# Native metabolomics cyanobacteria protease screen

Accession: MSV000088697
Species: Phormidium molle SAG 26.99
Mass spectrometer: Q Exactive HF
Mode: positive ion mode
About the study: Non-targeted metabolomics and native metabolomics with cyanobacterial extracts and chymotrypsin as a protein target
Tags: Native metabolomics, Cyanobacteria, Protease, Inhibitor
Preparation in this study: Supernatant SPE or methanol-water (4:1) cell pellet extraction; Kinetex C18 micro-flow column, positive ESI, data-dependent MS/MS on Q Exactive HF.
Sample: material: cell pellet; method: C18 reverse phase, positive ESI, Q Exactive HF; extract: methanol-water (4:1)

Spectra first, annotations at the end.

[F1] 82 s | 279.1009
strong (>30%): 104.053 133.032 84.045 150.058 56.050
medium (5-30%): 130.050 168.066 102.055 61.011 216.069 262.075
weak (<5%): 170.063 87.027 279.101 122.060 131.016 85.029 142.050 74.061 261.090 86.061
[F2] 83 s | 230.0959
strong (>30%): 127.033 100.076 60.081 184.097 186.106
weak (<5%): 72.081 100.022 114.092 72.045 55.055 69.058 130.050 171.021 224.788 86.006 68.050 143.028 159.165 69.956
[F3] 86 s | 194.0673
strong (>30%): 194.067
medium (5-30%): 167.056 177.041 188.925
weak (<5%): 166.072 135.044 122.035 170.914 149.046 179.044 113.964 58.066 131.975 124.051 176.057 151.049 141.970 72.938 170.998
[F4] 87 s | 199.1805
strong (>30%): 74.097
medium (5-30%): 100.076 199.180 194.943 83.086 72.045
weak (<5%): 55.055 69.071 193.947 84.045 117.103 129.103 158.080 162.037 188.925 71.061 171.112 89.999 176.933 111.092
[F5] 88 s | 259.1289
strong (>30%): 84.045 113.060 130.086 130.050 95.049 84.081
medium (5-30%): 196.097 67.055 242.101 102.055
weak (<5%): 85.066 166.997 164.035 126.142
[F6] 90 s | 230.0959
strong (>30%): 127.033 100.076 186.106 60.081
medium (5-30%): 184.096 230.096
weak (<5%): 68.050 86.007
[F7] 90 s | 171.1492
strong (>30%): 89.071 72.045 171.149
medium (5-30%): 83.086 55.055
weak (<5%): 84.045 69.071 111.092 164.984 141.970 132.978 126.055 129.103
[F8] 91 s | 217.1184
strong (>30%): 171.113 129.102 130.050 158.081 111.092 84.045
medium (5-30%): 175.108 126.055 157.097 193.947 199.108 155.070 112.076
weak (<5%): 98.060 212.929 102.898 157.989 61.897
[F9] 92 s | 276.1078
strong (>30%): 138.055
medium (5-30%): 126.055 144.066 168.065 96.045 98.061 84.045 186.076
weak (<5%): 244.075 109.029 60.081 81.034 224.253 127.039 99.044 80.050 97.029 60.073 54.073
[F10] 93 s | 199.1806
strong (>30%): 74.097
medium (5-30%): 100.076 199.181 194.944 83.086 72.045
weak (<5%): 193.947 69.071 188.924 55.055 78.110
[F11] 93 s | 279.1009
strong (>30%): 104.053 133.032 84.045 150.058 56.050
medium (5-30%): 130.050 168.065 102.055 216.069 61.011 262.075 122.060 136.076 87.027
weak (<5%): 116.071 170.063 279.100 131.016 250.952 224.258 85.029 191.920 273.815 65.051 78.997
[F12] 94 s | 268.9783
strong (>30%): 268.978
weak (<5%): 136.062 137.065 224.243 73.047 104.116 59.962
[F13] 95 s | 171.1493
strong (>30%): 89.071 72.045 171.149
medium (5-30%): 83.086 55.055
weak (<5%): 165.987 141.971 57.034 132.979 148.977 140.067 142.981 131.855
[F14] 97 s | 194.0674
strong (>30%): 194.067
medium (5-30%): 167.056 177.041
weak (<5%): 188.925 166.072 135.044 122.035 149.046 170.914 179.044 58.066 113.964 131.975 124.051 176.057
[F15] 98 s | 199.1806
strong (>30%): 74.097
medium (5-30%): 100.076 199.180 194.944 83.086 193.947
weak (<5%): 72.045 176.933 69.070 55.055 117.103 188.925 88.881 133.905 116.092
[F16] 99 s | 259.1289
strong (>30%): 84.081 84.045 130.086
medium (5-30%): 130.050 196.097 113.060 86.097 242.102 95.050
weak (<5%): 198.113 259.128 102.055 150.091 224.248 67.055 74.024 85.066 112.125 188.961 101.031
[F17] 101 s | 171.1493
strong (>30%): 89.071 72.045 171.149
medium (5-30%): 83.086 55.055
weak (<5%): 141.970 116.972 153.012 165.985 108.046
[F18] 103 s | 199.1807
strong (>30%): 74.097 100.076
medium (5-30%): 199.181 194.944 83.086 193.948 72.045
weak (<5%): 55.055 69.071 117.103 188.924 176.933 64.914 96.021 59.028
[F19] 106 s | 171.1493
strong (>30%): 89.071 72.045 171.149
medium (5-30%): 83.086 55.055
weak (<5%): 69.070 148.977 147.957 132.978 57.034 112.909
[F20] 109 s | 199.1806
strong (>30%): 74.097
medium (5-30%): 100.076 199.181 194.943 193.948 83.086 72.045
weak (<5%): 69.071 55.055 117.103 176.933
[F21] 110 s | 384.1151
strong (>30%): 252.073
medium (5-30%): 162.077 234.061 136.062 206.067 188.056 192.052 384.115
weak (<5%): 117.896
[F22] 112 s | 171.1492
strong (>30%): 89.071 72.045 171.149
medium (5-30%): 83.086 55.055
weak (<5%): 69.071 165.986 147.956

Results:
F1 (279.1009): [M+H]+, C10H18N2O5S, CSCCC(N=C(O)CCC(N)C(=O)O)C(=O)O, gamma-Glutamylmethionine [level 2]. (Organic acids and derivatives / Carboxylic acids and derivatives).
Peaks: m/z 56.050 C3H6N+ | m/z 61.011 C2H5S+ | m/z 74.061 C3H8NO+ | m/z 84.045 C4H6NO+ | m/z 85.029 C4H5O2+ | m/z 86.061 C4H8NO+ | m/z 87.027 C4H7S+ | m/z 102.055 C4H8NO2+ | m/z 104.053 C4H10NS+ | m/z 122.060 C7H8NO+ | m/z 130.050 C5H8NO3+ | m/z 131.016 C5H7O2S+ | m/z 133.032 C5H9O2S+ | m/z 150.058 C5H12NO2S+ | m/z 168.066 C8H10NO3+ | m/z 170.063 C8H12NOS+ | m/z 216.069 C9H14NO3S+ | m/z 262.075 C10H16NO5S+ | m/z 279.101 C10H19N2O5S+ precursor
F2 (230.0959): The ion is C9H16N3O2S+. Likely class: Carboxylic acids and derivatives. Estimated probability 1.00.
Peaks: m/z 60.081 C3H10N+ | m/z 72.081 C4H10N+ | m/z 100.022 C4H6NS+ | m/z 100.076 C5H10NO+ | m/z 127.033 C5H7N2S+ | m/z 186.106 C8H16N3S+
F3 (194.0673): C7H8N5O2+; most likely C7H7N5O2 as [M+H]+. No structure assigned. Likely class: Pteridines and derivatives. Estimated probability 0.98.
Possible structures for C7H7N5O2 [M+H]+ (probability): 6-(hydroxymethyl)-2-imino-1H-pteridin-4-ol, N=c1nc(O)c2nc(CO)cnc2[nH]1, p=30% | 2-amino-3-methyl-5H-pteridine-4,6-dione, Cn1c(N)nc2ncc(=O)[nH]c2c1=O, p=8% | 2-amino-7-methyl-3,5-dihydropteridine-4,6-dione, Cc1nc2[nH]c(=N)nc(O)c2[nH]c1=O, p=5% | 2-amino-3-methyl-8H-pteridine-4,7-dione, Cn1c(N)nc2[nH]c(=O)cnc2c1=O, p=3% | other, p=54%
Peaks: m/z 122.035 C5H4N3O+ | m/z 124.051 C5H6N3O+ | m/z 149.046 C6H5N4O+ | m/z 166.072 C6H8N5O+ | m/z 167.056 C6H7N4O2+ | m/z 176.057 C7H6N5O+ | m/z 177.041 C7H5N4O2+ | m/z 194.067 C7H8N5O2+ precursor
F4 (199.1805): C11H23N2O+; most likely C11H22N2O as [M+H]+. No structure assigned. Likely class: Organic carbonic acids and derivatives.
Possible structures for C11H22N2O [M+H]+ (probability): 3-cyclohexyl-1,1-diethylurea, CCN(CC)C(=O)NC1CCCCC1, p=20% | other, p=80%
Peaks: m/z 55.055 C4H7+ | m/z 69.071 C5H9+ | m/z 72.045 C3H6NO+ | m/z 74.097 C4H12N+ | m/z 83.086 C6H11+ | m/z 100.076 C5H10NO+ | m/z 199.180 C11H23N2O+ precursor
F5 (259.1289): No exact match. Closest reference: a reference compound, NC(CCCCNC(=O)CCC(N)C(=O)O)C(=O)O ([M+H]+ 276.1554), shifted by -17.0265 (-H3N). That gives C11H19N2O5+. The link is tentative.
Peaks: m/z 67.055 C5H7+ | m/z 84.045 C4H6NO+ | m/z 84.081 C5H10N+ | m/z 85.066 C5H9O+ | m/z 102.055 C4H8NO2+ | m/z 113.060 C6H9O2+ | m/z 130.050 C5H8NO3+ | m/z 130.086 C6H12NO2+ | m/z 196.097 C10H14NO3+
F6 (230.0959): The ion is C9H16N3O2S+. Likely class: Carboxylic acids and derivatives. Estimated probability 1.00.
Peaks: m/z 60.081 C3H10N+ | m/z 100.076 C5H10NO+ | m/z 127.033 C5H7N2S+ | m/z 186.106 C8H16N3S+ | m/z 230.096 C9H16N3O2S+ precursor
F7 (171.1492): C9H19N2O+; most likely C9H18N2O as [M+H]+. No structure assigned. Estimated probability 0.90.
Possible structures for C9H18N2O [M+H]+ (probability): 3-Cyclohexyl-1,1-dimethylurea, CN(C)C(=O)NC1CCCCC1, p=28% | other, p=72%
Peaks: m/z 55.055 C4H7+ | m/z 72.045 C3H6NO+ | m/z 83.086 C6H11+ | m/z 84.045 C4H6NO+ | m/z 89.071 C3H9N2O+ | m/z 171.149 C9H19N2O+ precursor
F8 (217.1184): C9H17N2O4+; most likely C9H16N2O4 as [M+H]+. No structure assigned. Likely class: Carboxylic acids and derivatives. Estimated probability 0.94.
Peaks: m/z 84.045 C4H6NO+ | m/z 98.060 C5H8NO+ | m/z 111.092 C6H11N2+ | m/z 112.076 C6H10NO+ | m/z 126.055 C6H8NO2+ | m/z 129.102 C6H13N2O+ | m/z 130.050 C5H8NO3+ | m/z 155.070 C8H11O3+ | m/z 157.097 C7H13N2O2+ | m/z 158.081 C7H12NO3+ | m/z 171.113 C8H15N2O2+ | m/z 175.108 C7H15N2O3+ | m/z 199.108 C9H15N2O3+
F9 (276.1078): The ion is C11H18NO7+. Likely class: Organooxygen compounds.
Peaks: m/z 84.045 C4H6NO+ | m/z 96.045 C5H6NO+ | m/z 98.061 C5H8NO+ | m/z 126.055 C6H8NO2+ | m/z 138.055 C7H8NO2+ | m/z 144.066 C6H10NO3+ | m/z 168.065 C8H10NO3+ | m/z 186.076 C8H12NO4+
F10 (199.1806): C11H23N2O+; most likely C11H22N2O as [M+H]+. No structure assigned. Likely class: Organic carbonic acids and derivatives.
Possible structures for C11H22N2O [M+H]+ (probability): 3-cyclohexyl-1,1-diethylurea, CCN(CC)C(=O)NC1CCCCC1, p=20% | other, p=80%
Peaks: m/z 72.045 C3H6NO+ | m/z 74.097 C4H12N+ | m/z 83.086 C6H11+ | m/z 100.076 C5H10NO+ | m/z 199.181 C11H23N2O+ precursor
F11 (279.1009): Putatively gamma-Glutamylmethionine (C10H18N2O5S, [M+H]+): CSCCC(N=C(O)CCC(N)C(=O)O)C(=O)O. Class: Organic acids and derivatives / Carboxylic acids and derivatives.
Peaks: m/z 56.050 C3H6N+ | m/z 61.011 C2H5S+ | m/z 84.045 C4H6NO+ | m/z 85.029 C4H5O2+ | m/z 87.027 C4H7S+ | m/z 102.055 C4H8NO2+ | m/z 104.053 C4H10NS+ | m/z 122.060 C7H8NO+ | m/z 130.050 C5H8NO3+ | m/z 131.016 C5H7O2S+ | m/z 133.032 C5H9O2S+ | m/z 150.058 C5H12NO2S+ | m/z 168.065 C8H10NO3+ | m/z 170.063 C8H12NOS+ | m/z 216.069 C9H14NO3S+ | m/z 262.075 C10H16NO5S+ | m/z 279.100 C10H19N2O5S+ precursor
F12 (268.9783): No annotation.
F13 (171.1493): C9H19N2O+; most likely C9H18N2O as [M+H]+. No structure assigned.
Possible structures for C9H18N2O [M+H]+ (probability): 3-Cyclohexyl-1,1-dimethylurea, CN(C)C(=O)NC1CCCCC1, p=28% | other, p=72%
Peaks: m/z 55.055 C4H7+ | m/z 72.045 C3H6NO+ | m/z 83.086 C6H11+ | m/z 89.071 C3H9N2O+ | m/z 171.149 C9H19N2O+ precursor
F14 (194.0674): C7H8N5O2+; most likely C7H7N5O2 as [M+H]+. No structure assigned. Likely class: Pteridines and derivatives.
Possible structures for C7H7N5O2 [M+H]+ (probability): 6-(hydroxymethyl)-2-imino-1H-pteridin-4-ol, N=c1nc(O)c2nc(CO)cnc2[nH]1, p=43% | 2-amino-3-methyl-5H-pteridine-4,6-dione, Cn1c(N)nc2ncc(=O)[nH]c2c1=O, p=8% | 2-amino-7-methyl-3,5-dihydropteridine-4,6-dione, Cc1nc2[nH]c(=N)nc(O)c2[nH]c1=O, p=5% | 2-amino-3-methyl-8H-pteridine-4,7-dione, Cn1c(N)nc2[nH]c(=O)cnc2c1=O, p=3% | other, p=41%
Peaks: m/z 122.035 C5H4N3O+ | m/z 124.051 C5H6N3O+ | m/z 135.044 C6H5N3O+• | m/z 149.046 C6H5N4O+ | m/z 166.072 C6H8N5O+ | m/z 167.056 C6H7N4O2+ | m/z 177.041 C7H5N4O2+ | m/z 194.067 C7H8N5O2+ precursor
F15 (199.1806): C11H23N2O+; most likely C11H22N2O as [M+H]+. No structure assigned. Likely class: Organic carbonic acids and derivatives. Estimated probability 0.94.
Possible structures for C11H22N2O [M+H]+ (probability): 3-cyclohexyl-1,1-diethylurea, CCN(CC)C(=O)NC1CCCCC1, p=20% | other, p=80%
Peaks: m/z 72.045 C3H6NO+ | m/z 74.097 C4H12N+ | m/z 83.086 C6H11+ | m/z 100.076 C5H10NO+ | m/z 199.180 C11H23N2O+ precursor
F16 (259.1289): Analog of gamma-Glutamylleucine (CC(C)CC(NC(=O)CCC(N)C(=O)O)C(=O)O); mass difference -2.0157, -H2. Likely C11H18N2O5, observed as [M+H]+. The formula is firmer than the structure.
Peaks: m/z 84.045 C4H6NO+ | m/z 84.081 C5H10N+ | m/z 86.097 C5H12N+ | m/z 102.055 C4H8NO2+ | m/z 130.050 C5H8NO3+ | m/z 130.086 C6H12NO2+ | m/z 150.091 C9H12NO+ | m/z 196.097 C10H14NO3+ | m/z 198.113 C10H16NO3+ | m/z 242.102 C11H16NO5+ | m/z 259.128 C11H19N2O5+ precursor
F17 (171.1493): C9H19N2O+; most likely C9H18N2O as [M+H]+. No structure assigned. Estimated probability 0.90.
Possible structures for C9H18N2O [M+H]+ (probability): 3-Cyclohexyl-1,1-dimethylurea, CN(C)C(=O)NC1CCCCC1, p=28% | other, p=72%
Peaks: m/z 55.055 C4H7+ | m/z 72.045 C3H6NO+ | m/z 83.086 C6H11+ | m/z 89.071 C3H9N2O+ | m/z 171.149 C9H19N2O+ precursor
F18 (199.1807): C11H23N2O+; most likely C11H22N2O as [M+H]+. No structure assigned. Likely class: Organic carbonic acids and derivatives.
Possible structures for C11H22N2O [M+H]+ (probability): 3-cyclohexyl-1,1-diethylurea, CCN(CC)C(=O)NC1CCCCC1, p=20% | other, p=80%
Peaks: m/z 72.045 C3H6NO+ | m/z 74.097 C4H12N+ | m/z 83.086 C6H11+ | m/z 100.076 C5H10NO+ | m/z 199.181 C11H23N2O+ precursor
F19 (171.1493): C9H19N2O+; most likely C9H18N2O as [M+H]+. No structure assigned.
Possible structures for C9H18N2O [M+H]+ (probability): 3-Cyclohexyl-1,1-dimethylurea, CN(C)C(=O)NC1CCCCC1, p=28% | other, p=72%
Peaks: m/z 55.055 C4H7+ | m/z 72.045 C3H6NO+ | m/z 83.086 C6H11+ | m/z 89.071 C3H9N2O+ | m/z 171.149 C9H19N2O+ precursor
F20 (199.1806): C11H23N2O+; most likely C11H22N2O as [M+H]+. No structure assigned. Likely class: Organic carbonic acids and derivatives. Estimated probability 0.95.
Possible structures for C11H22N2O [M+H]+ (probability): 3-cyclohexyl-1,1-diethylurea, CCN(CC)C(=O)NC1CCCCC1, p=20% | other, p=80%
Peaks: m/z 72.045 C3H6NO+ | m/z 74.097 C4H12N+ | m/z 83.086 C6H11+ | m/z 100.076 C5H10NO+ | m/z 199.181 C11H23N2O+ precursor
F21 (384.1151): Level 2: S-N6-succinyladenosine | C14H17N5O8 | [M+H]+ | c1nc(NC(CC(=O)O)C(=O)O)c2ncn(C3OC(CO)C(O)C3O)c2n1. Class: Purine nucleosides.
Peaks: m/z 136.062 C5H6N5+ protonated adenine | m/z 188.056 C7H10NO5+ | m/z 192.052 C7H6N5O2+ | m/z 206.067 C7H12NO6+ | m/z 234.061 C8H12NO7+ | m/z 384.115 C14H18N5O8+ precursor
F22 (171.1492): C9H19N2O+; most likely C9H18N2O as [M+H]+. No structure assigned.
Possible structures for C9H18N2O [M+H]+ (probability): 3-Cyclohexyl-1,1-dimethylurea, CN(C)C(=O)NC1CCCCC1, p=28% | other, p=72%
Peaks: m/z 55.055 C4H7+ | m/z 72.045 C3H6NO+ | m/z 83.086 C6H11+ | m/z 89.071 C3H9N2O+ | m/z 171.149 C9H19N2O+ precursor
